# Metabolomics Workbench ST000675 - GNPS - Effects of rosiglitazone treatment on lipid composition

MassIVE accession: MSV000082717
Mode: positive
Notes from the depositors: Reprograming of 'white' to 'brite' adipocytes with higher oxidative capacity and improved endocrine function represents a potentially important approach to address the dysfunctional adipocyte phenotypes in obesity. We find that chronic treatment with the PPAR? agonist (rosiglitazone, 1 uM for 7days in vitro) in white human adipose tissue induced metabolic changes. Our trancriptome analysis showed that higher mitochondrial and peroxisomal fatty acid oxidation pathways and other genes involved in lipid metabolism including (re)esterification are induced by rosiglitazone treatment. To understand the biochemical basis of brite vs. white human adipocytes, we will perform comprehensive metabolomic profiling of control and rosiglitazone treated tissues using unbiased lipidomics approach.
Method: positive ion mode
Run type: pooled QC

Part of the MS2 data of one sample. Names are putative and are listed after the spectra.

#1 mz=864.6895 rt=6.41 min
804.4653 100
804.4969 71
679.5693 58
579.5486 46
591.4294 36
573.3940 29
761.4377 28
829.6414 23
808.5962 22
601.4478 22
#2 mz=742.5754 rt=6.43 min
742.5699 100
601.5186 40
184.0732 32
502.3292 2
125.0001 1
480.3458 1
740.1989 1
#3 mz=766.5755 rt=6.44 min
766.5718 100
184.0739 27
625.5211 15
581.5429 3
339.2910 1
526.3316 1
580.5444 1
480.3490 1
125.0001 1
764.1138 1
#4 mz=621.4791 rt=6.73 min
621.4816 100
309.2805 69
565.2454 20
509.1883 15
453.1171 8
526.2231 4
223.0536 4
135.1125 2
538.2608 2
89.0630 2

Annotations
1 (864.6895): Unassigned.
2 (742.5754): [M+H]+ of PC O-34:3, C42H80NO7P (rule-based lipid annotation).
Fragment ions: 742.5699 C42H81NO7P+ precursor; 601.5186 C39H69O4+ (loss of C3H12NO3P); 502.3292 C26H49NO6P+; 184.0732 C5H15NO4P+
3 (766.5755): Lipid: PC O-36:5 (C44H80NO7P, [M+H]+). Sum composition; the individual chains are not resolved.
Fragment ions: 766.5718 C44H81NO7P+ precursor; 526.3316 C28H49NO6P+; 339.2910 C21H39O3+; 184.0739 C5H15NO4P+
4 (621.4791): No annotation.
